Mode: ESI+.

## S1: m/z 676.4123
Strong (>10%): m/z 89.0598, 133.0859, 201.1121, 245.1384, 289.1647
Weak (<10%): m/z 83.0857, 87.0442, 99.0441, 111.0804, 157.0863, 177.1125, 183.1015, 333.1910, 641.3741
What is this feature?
Ion C30H62NO15+, likely [M+NH4]+ of C30H58O15; structure open. Eluted at 384 s.
Peaks:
  333.1910 C16H29O7+
  289.1647 C14H25O6+
  245.1384 C12H21O5+
  201.1121 C10H17O4+
  183.1015 C10H15O3+
  133.0859 C6H13O3+
  111.0804 C7H11O+
  99.0441 C5H7O2+
  89.0598 C4H9O2+
  83.0857 C6H11+
Ranked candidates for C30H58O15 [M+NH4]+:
  O=C(O)CCCCCCC(=O)OCCOCCOCCOCCOCCOCCOCCOCCOCCOCCOCCO (in silico): 7%
  O=C(CCCCCCC(=O)OCCOCCOCCOCCOCCOCCO)OCCOCCOCCOCCOCCO (in silico): 4%
  none of these: 89%

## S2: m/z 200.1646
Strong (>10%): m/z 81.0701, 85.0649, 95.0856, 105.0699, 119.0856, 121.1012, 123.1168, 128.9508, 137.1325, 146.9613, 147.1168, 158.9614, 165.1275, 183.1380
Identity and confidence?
The ion is C11H22NO2+. Eluted at 384 s.
Peaks:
  183.1380 C11H19O2+
  165.1275 C11H17O+
  147.1168 C11H15+
  137.1325 C10H17+
  123.1168 C9H15+
  121.1012 C9H13+
  119.0856 C9H11+
  105.0699 C8H9+
  95.0856 C7H11+
  85.0649 C5H9O+
  81.0701 C6H9+

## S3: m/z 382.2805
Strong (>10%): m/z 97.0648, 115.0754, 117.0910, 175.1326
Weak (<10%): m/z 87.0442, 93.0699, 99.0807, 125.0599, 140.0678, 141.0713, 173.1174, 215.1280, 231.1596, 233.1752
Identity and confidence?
Ion C18H40NO7+, likely [M+NH4]+ of C18H36O7; structure open. Class: Organooxygen compounds. Eluted at 386 s.
Peaks:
  175.1326 C9H19O3+
  173.1174 C9H17O3+
  117.0910 C6H13O2+
  115.0754 C6H11O2+
  97.0648 C6H9O+
Ranked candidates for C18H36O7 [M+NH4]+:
  CC(O)COC(C)COC(C)COC(C)COC(C)COCC1CO1 (in silico): 7%
  CC(O)COC(C)COCC(C)OCC(C)OCC1COC(C)(C)O1: 4%
  CC(=O)COCC(C)OCC(C)OCC(C)OCC(C)OCC(C)O (in silico): 3%
  none of these: 86%

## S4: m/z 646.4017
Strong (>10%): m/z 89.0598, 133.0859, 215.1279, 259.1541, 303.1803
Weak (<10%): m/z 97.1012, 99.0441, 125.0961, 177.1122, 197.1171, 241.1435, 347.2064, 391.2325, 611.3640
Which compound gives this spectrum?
Ion C29H60NO14+, likely [M+NH4]+ of C29H56O14; structure open. Eluted at 409 s.
Peaks:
  347.2064 C17H31O7+
  303.1803 C15H27O6+
  259.1541 C13H23O5+
  215.1279 C11H19O4+
  133.0859 C6H13O3+
  125.0961 C8H13O+
  97.1012 C7H13+
  89.0598 C4H9O2+
Ranked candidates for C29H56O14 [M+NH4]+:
  O=C(O)CCCCCCCC(=O)OCCOCCOCCOCCOCCOCCOCCOCCOCCOCCO (in silico): 16%
  none of these: 84%

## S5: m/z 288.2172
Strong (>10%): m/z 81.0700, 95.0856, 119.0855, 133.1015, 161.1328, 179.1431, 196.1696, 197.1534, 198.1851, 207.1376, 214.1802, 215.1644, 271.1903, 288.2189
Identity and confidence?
The ion is C15H30NO4+. Eluted at 401 s.
Peaks:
  288.2189 C15H30NO4+ (precursor)
  271.1903 C15H27O4+
  215.1644 C12H23O3+
  214.1802 C12H24NO2+
  207.1376 C13H19O2+
  198.1851 C12H24NO+
  197.1534 C12H21O2+
  196.1696 C12H22NO+
  179.1431 C12H19O+
  161.1328 C12H17+
  133.1015 C10H13+
  119.0855 C9H11+
  95.0856 C7H11+
  81.0700 C6H9+

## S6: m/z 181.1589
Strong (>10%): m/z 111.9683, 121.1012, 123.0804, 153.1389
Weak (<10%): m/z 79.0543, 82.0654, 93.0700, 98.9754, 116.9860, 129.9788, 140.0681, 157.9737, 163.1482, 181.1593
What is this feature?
The ion is C12H21O+. Eluted at 409 s.
Peaks:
  181.1593 C12H21O+ (precursor)
  163.1482 C12H19+
  123.0804 C8H11O+
  121.1012 C9H13+
  93.0700 C7H9+
  79.0543 C6H7+

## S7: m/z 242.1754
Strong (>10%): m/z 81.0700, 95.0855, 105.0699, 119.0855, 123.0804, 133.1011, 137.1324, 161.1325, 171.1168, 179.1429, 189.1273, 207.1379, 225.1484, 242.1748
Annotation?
The ion is C13H24NO3+. Eluted at 385 s.
Peaks:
  242.1748 C13H24NO3+ (precursor)
  225.1484 C13H21O3+
  207.1379 C13H19O2+
  189.1273 C13H17O+
  179.1429 C12H19O+
  171.1168 C13H15+
  161.1325 C12H17+
  137.1324 C10H17+
  133.1011 C10H13+
  123.0804 C8H11O+
  119.0855 C9H11+
  105.0699 C8H9+
  95.0855 C7H11+
  81.0700 C6H9+

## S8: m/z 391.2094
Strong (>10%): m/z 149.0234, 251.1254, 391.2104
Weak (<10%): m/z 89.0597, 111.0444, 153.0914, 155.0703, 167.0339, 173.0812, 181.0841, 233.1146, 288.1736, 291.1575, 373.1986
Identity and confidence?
Ion C20H32NaO6+, likely [M+Na]+ of C20H32O6; structure open. Eluted at 401 s.
Peaks:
  391.2104 C20H32NaO6+ (precursor)
  373.1986 C20H30NaO5+
  251.1254 C12H20NaO4+
  233.1146 C12H18NaO3+
  181.0841 C8H14NaO3+
  173.0812 C8H13O4+
  167.0339 C8H7O4+
  149.0234 C8H5O3+
  89.0597 C4H9O2+

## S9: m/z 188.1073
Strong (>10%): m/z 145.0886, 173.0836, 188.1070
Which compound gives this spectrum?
The ion is C12H14NO+. Eluted at 405 s.
Peaks:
  188.1070 C12H14NO+ (precursor)
  173.0836 C11H11NO+•
  145.0886 C10H11N+•

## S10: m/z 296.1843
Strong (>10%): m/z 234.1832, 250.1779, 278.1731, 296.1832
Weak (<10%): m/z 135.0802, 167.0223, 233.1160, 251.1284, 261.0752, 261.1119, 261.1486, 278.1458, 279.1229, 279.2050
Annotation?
The ion is C14H27NNaO4+. This ion alone may not settle the call. Eluted at 404 s.
Peaks:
  296.1832 C14H27NNaO4+ (precursor)
  278.1731 C14H25NNaO3+
  250.1779 C13H25NNaO2+
  234.1832 C13H25NNaO+
  135.0802 C9H11O+

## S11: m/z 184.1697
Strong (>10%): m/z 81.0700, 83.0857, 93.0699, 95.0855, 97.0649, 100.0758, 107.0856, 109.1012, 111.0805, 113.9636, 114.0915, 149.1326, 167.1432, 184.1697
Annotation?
The ion is C11H22NO+. Eluted at 399 s.
Peaks:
  184.1697 C11H22NO+ (precursor)
  167.1432 C11H19O+
  149.1326 C11H17+
  114.0915 C6H12NO+
  111.0805 C7H11O+
  109.1012 C8H13+
  107.0856 C8H11+
  100.0758 C5H10NO+
  97.0649 C6H9O+
  95.0855 C7H11+
  93.0699 C7H9+
  83.0857 C6H11+
  81.0700 C6H9+

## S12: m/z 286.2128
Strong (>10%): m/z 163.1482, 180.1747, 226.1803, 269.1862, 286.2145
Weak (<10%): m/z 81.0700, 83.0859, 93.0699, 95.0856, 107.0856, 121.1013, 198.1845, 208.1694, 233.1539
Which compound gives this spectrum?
Ion C14H28N3O3+, likely [M+H]+ of C14H27N3O3; structure open. Eluted at 414 s.
Peaks:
  286.2145 C14H28N3O3+ (precursor)
  269.1862 C14H25N2O3+
  226.1803 C13H24NO2+
  208.1694 C13H22NO+
  198.1845 C12H24NO+
  180.1747 C12H22N+
  163.1482 C12H19+
  107.0856 C8H11+
  95.0856 C7H11+
  93.0699 C7H9+
  81.0700 C6H9+

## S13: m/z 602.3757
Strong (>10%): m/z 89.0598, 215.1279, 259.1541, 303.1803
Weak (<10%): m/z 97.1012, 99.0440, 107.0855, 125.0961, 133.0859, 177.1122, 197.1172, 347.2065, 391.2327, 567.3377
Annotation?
Ion C27H56NO13+, likely [M+NH4]+ of C27H52O13; structure open. Eluted at 405 s.
Peaks:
  303.1803 C15H27O6+
  259.1541 C13H23O5+
  215.1279 C11H19O4+
  133.0859 C6H13O3+
  125.0961 C8H13O+
  97.1012 C7H13+
  89.0598 C4H9O2+
Ranked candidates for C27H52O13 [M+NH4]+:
  O=C(O)CCCCCCCC(=O)OCCOCCOCCOCCOCCOCCOCCOCCOCCO (in silico): 15%
  O=C(CCCCCCCC(=O)OCCOCCOCCOCCOCCO)OCCOCCOCCOCCO (in silico): 7%
  none of these: 78%

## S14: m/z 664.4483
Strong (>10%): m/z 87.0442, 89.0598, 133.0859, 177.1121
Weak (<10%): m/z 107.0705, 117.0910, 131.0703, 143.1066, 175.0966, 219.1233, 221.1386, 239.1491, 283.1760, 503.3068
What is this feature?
Level 3: related to the [M+NH4]+ ion of HO-PEG13-OH, OCCOCCOCCOCCOCCOCCOCCOCCOCCOCCOCCOCCOCCO, with +C4H8 (+56.0626 Da). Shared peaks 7, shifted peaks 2. Likely C30H62O14, observed as [M+NH4]+. The formula is firmer than the structure. Eluted at 383 s.
Peaks:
  221.1386 C10H21O5+
  219.1233 C10H19O5+
  177.1121 C8H17O4+
  143.1066 C8H15O2+
  133.0859 C6H13O3+
  117.0910 C6H13O2+
  89.0598 C4H9O2+
  87.0442 C4H7O2+

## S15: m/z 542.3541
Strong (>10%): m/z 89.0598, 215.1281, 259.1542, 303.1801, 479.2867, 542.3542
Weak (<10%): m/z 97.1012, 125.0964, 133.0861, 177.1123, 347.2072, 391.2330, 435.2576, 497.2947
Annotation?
Ion C25H52NO11+, likely [M+NH4]+ of C25H48O11; structure open. Eluted at 395 s.
Peaks:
  542.3542 C25H52NO11+ (precursor)
  479.2867 C23H43O10+
  259.1542 C13H23O5+
  215.1281 C11H19O4+
  133.0861 C6H13O3+
  89.0598 C4H9O2+

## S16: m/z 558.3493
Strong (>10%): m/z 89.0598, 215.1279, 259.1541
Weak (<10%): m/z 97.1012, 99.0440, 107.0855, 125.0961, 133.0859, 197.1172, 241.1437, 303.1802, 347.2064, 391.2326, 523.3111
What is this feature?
Ion C25H52NO12+, likely [M+NH4]+ of C25H48O12; structure open. Eluted at 400 s.
Peaks:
  523.3111 C25H47O11+
  303.1802 C15H27O6+
  259.1541 C13H23O5+
  215.1279 C11H19O4+
  133.0859 C6H13O3+
  125.0961 C8H13O+
  97.1012 C7H13+
  89.0598 C4H9O2+
Ranked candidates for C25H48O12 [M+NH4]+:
  O=C(O)CCCCCCCC(=O)OCCOCCOCCOCCOCCOCCOCCOCCO (in silico): 13%
  O=C(CCCCCCCC(=O)OCCOCCOCCOCCO)OCCOCCOCCOCCO (in silico): 9%
  none of these: 78%

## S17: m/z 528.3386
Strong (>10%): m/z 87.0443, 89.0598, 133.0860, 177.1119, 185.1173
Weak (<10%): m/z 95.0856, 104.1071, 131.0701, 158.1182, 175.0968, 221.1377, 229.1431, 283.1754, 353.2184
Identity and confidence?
Ion C24H50NO11+, likely [M+NH4]+ of C24H46O11; structure open. Eluted at 394 s.
Peaks:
  283.1754 C12H27O7+
  229.1431 C12H21O4+
  185.1173 C10H17O3+
  177.1119 C8H17O4+
  175.0968 C8H15O4+
  158.1182 C8H16NO2+
  133.0860 C6H13O3+
  95.0856 C7H11+
  89.0598 C4H9O2+
  87.0443 C4H7O2+

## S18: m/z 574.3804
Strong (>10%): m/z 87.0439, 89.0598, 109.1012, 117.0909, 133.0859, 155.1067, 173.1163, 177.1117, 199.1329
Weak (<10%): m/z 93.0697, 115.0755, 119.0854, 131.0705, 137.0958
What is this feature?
Ion C26H56NO12+, likely [M+NH4]+ of C26H52O12; structure open. Eluted at 415 s.
Peaks:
  199.1329 C11H19O3+
  177.1117 C8H17O4+
  155.1067 C9H15O2+
  137.0958 C9H13O+
  133.0859 C6H13O3+
  131.0705 C6H11O3+
  119.0854 C9H11+
  117.0909 C6H13O2+
  115.0755 C6H11O2+
  109.1012 C8H13+
  93.0697 C7H9+
  89.0598 C4H9O2+
  87.0439 C4H7O2+

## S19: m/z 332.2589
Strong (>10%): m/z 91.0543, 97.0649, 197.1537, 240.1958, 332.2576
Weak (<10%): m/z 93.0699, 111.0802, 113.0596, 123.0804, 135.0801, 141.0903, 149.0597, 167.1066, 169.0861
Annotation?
The ion is C21H34NO2+. Eluted at 415 s.
Peaks:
  332.2576 C21H34NO2+ (precursor)
  240.1958 C14H26NO2+
  197.1537 C12H21O2+
  167.1066 C10H15O2+
  149.0597 C9H9O2+
  141.0903 C8H13O2+
  135.0801 C9H11O+
  123.0804 C8H11O+
  113.0596 C6H9O2+
  111.0802 C7H11O+
  97.0649 C6H9O+
  93.0699 C7H9+
  91.0543 C7H7+

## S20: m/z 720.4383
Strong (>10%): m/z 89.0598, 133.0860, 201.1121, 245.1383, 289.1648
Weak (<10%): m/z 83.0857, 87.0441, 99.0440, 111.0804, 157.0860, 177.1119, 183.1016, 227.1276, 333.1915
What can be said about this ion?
Ion C32H66NO16+, likely [M+NH4]+ of C32H62O16; structure open. Eluted at 389 s.
Peaks:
  333.1915 C16H29O7+
  289.1648 C14H25O6+
  245.1383 C12H21O5+
  201.1121 C10H17O4+
  183.1016 C10H15O3+
  177.1119 C8H17O4+
  133.0860 C6H13O3+
  99.0440 C5H7O2+
  89.0598 C4H9O2+
  83.0857 C6H11+
Ranked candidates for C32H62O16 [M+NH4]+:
  O=C(CCCCCCC(=O)OCCOCCOCCOCCOCCOCCO)OCCOCCOCCOCCOCCOCCO (in silico): 8%
  O=C(O)CCCCCCC(=O)OCCOCCOCCOCCOCCOCCOCCOCCOCCOCCOCCOCCO (in silico): 8%
  none of these: 84%

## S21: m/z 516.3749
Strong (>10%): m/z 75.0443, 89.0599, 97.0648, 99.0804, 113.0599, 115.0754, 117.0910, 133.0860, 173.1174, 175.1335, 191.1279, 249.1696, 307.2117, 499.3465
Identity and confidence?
Ion C24H54NO10+, likely [M+NH4]+ of C24H50O10; structure open. Eluted at 388 s.
Peaks:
  499.3465 C24H51O10+
  249.1696 C12H25O5+
  191.1279 C9H19O4+
  175.1335 C9H19O3+
  173.1174 C9H17O3+
  133.0860 C6H13O3+
  117.0910 C6H13O2+
  115.0754 C6H11O2+
  113.0599 C6H9O2+
  99.0804 C6H11O+
  97.0648 C6H9O+
  89.0599 C4H9O2+
  75.0443 C3H7O2+

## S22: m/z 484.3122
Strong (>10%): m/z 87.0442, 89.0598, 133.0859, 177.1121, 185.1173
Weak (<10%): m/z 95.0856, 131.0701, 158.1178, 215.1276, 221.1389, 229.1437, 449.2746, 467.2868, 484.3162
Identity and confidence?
Ion formula probably C22H46NO10+. Eluted at 389 s.
Peaks:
  484.3162 C22H46NO10+ (precursor)
  467.2868 C22H43O10+
  229.1437 C12H21O4+
  221.1389 C10H21O5+
  215.1276 C11H19O4+
  185.1173 C10H17O3+
  177.1121 C8H17O4+
  158.1178 C8H16NO2+
  133.0859 C6H13O3+
  131.0701 C6H11O3+
  95.0856 C7H11+
  89.0598 C4H9O2+
  87.0442 C4H7O2+

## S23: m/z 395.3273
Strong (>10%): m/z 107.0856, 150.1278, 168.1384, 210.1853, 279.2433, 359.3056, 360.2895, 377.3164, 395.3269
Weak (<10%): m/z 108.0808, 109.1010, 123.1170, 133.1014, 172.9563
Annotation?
Ion C23H43N2O3+, likely [M+H]+ of C23H42N2O3; structure open. Eluted at 411 s.
Peaks:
  395.3269 C23H43N2O3+ (precursor)
  377.3164 C23H41N2O2+
  360.2895 C23H38NO2+
  359.3056 C23H39N2O+
  279.2433 C17H31N2O+
  210.1853 C13H24NO+
  168.1384 C10H18NO+
  150.1278 C10H16N+
  133.1014 C10H13+
  123.1170 C9H15+
  109.1010 C8H13+
  108.0808 C7H10N+
  107.0856 C8H11+

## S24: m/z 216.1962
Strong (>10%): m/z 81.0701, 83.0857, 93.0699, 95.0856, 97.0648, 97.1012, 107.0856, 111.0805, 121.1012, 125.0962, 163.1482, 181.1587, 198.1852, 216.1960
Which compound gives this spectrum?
The ion is C12H26NO2+. Eluted at 408 s.
Peaks:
  216.1960 C12H26NO2+ (precursor)
  198.1852 C12H24NO+
  181.1587 C12H21O+
  163.1482 C12H19+
  121.1012 C9H13+
  111.0805 C7H11O+
  107.0856 C8H11+
  97.1012 C7H13+
  97.0648 C6H9O+
  95.0856 C7H11+
  93.0699 C7H9+
  83.0857 C6H11+
  81.0701 C6H9+

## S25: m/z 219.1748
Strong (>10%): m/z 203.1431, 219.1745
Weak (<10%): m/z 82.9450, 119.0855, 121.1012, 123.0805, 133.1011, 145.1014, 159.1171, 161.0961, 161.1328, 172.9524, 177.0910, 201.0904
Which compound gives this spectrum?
The ion is C15H23O+. Eluted at 413 s.
Peaks:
  219.1745 C15H23O+ (precursor)
  203.1431 C14H19O+
  161.1328 C12H17+
  161.0961 C11H13O+
  159.1171 C12H15+
  145.1014 C11H13+
  133.1011 C10H13+
  123.0805 C8H11O+
  121.1012 C9H13+
  119.0855 C9H11+
Ranked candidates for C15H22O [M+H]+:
  3,5-Di-tert-butylbenzaldehyde, CC(C)(C)c1cc(C=O)cc(C(C)(C)C)c1: 10%
  none of these: 90%

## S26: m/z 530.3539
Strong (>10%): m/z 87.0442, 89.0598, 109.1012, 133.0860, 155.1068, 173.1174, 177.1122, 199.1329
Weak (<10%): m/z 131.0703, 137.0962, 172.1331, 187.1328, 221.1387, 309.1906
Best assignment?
Ion C24H52NO11+, likely [M+NH4]+ of C24H48O11; structure open. Class: Organooxygen compounds. Eluted at 407 s.
Peaks:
  309.1906 C14H29O7+
  221.1387 C10H21O5+
  199.1329 C11H19O3+
  187.1328 C10H19O3+
  177.1122 C8H17O4+
  173.1174 C9H17O3+
  172.1331 C9H18NO2+
  155.1068 C9H15O2+
  137.0962 C9H13O+
  133.0860 C6H13O3+
  131.0703 C6H11O3+
  109.1012 C8H13+
  89.0598 C4H9O2+
  87.0442 C4H7O2+

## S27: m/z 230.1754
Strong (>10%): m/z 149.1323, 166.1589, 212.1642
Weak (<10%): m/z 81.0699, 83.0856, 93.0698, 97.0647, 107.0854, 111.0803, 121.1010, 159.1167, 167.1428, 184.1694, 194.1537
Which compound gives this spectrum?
Ion C12H24NO3+, likely [M+H]+ of C12H23NO3; structure open. Class: Fatty Acyls. Eluted at 398 s.
Peaks:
  212.1642 C12H22NO2+
  194.1537 C12H20NO+
  184.1694 C11H22NO+
  167.1428 C11H19O+
  166.1589 C11H20N+
  149.1323 C11H17+
  107.0854 C8H11+
  93.0698 C7H9+
  83.0856 C6H11+
  81.0699 C6H9+
Ranked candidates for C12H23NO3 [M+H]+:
  12-amino-12-oxododecanoic acid, NC(=O)CCCCCCCCCCC(=O)O (in silico): 21%
  none of these: 79%

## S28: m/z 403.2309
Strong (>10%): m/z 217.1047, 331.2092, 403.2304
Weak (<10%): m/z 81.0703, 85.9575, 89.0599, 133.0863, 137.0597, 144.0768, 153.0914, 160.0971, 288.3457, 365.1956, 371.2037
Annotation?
Ion C18H36NaO8+, likely [M+Na]+ of C18H36O8; structure open. Class: Carboxylic acids and derivatives. Eluted at 388 s.
Peaks:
  403.2304 C18H36NaO8+ (precursor)
  371.2037 C17H32NaO7+
  331.2092 C15H32NaO6+
  217.1047 C8H18NaO5+
  89.0599 C4H9O2+
Ranked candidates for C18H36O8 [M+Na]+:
  CCC(C)COCCOCCOCCOCCOCCOCCC(=O)O: 9%
  CCCCCOCCOCCOCCOCCOCCOCCC(=O)O: 5%
  none of these: 86%

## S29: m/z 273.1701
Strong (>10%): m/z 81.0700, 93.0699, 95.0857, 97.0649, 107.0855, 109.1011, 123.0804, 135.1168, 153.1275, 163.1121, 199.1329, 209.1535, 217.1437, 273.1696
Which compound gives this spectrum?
Ion C14H25O5+, likely [M+H]+ of C14H24O5; structure open. Eluted at 392 s.
Peaks:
  273.1696 C14H25O5+ (precursor)
  217.1437 C11H21O4+
  209.1535 C13H21O2+
  199.1329 C11H19O3+
  163.1121 C11H15O+
  153.1275 C10H17O+
  135.1168 C10H15+
  123.0804 C8H11O+
  109.1011 C8H13+
  107.0855 C8H11+
  97.0649 C6H9O+
  95.0857 C7H11+
  93.0699 C7H9+
  81.0700 C6H9+

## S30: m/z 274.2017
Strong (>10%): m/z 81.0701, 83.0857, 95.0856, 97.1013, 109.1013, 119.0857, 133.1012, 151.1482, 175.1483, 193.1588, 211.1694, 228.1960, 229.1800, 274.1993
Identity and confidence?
The ion is C14H28NO4+. Eluted at 403 s.
Peaks:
  274.1993 C14H28NO4+ (precursor)
  229.1800 C13H25O3+
  228.1960 C13H26NO2+
  211.1694 C13H23O2+
  193.1588 C13H21O+
  175.1483 C13H19+
  151.1482 C11H19+
  133.1012 C10H13+
  119.0857 C9H11+
  109.1013 C8H13+
  97.1013 C7H13+
  95.0856 C7H11+
  83.0857 C6H11+
  81.0701 C6H9+

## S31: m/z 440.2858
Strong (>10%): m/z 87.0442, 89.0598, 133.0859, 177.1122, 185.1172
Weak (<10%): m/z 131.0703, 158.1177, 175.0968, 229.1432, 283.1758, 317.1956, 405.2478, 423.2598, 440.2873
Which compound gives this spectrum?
The ion is C20H42NO9+. Eluted at 382 s.
Peaks:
  440.2873 C20H42NO9+ (precursor)
  423.2598 C20H39O9+
  405.2478 C20H37O8+
  229.1432 C12H21O4+
  185.1172 C10H17O3+
  177.1122 C8H17O4+
  158.1177 C8H16NO2+
  133.0859 C6H13O3+
  131.0703 C6H11O3+
  89.0598 C4H9O2+
  87.0442 C4H7O2+

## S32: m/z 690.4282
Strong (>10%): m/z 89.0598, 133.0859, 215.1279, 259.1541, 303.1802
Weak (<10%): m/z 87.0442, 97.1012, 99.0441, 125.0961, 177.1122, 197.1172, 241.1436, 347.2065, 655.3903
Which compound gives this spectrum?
Ion C31H64NO15+, likely [M+NH4]+ of C31H60O15; structure open. Eluted at 414 s.
Peaks:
  347.2065 C17H31O7+
  303.1802 C15H27O6+
  259.1541 C13H23O5+
  215.1279 C11H19O4+
  133.0859 C6H13O3+
  125.0961 C8H13O+
  97.1012 C7H13+
  89.0598 C4H9O2+
Ranked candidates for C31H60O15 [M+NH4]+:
  O=C(O)CCCCCCCC(=O)OCCOCCOCCOCCOCCOCCOCCOCCOCCOCCOCCO (in silico): 20%
  none of these: 80%

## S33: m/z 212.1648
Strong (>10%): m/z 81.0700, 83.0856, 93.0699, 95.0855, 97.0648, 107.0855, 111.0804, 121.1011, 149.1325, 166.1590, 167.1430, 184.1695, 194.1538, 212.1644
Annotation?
The ion is C12H22NO2+. Eluted at 397 s.
Peaks:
  212.1644 C12H22NO2+ (precursor)
  194.1538 C12H20NO+
  184.1695 C11H22NO+
  167.1430 C11H19O+
  166.1590 C11H20N+
  149.1325 C11H17+
  121.1011 C9H13+
  111.0804 C7H11O+
  107.0855 C8H11+
  97.0648 C6H9O+
  95.0855 C7H11+
  93.0699 C7H9+
  83.0856 C6H11+
  81.0700 C6H9+

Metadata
Acquired on: Q Exactive
Run type: blank
Study: DOM - Patagonia Fjord
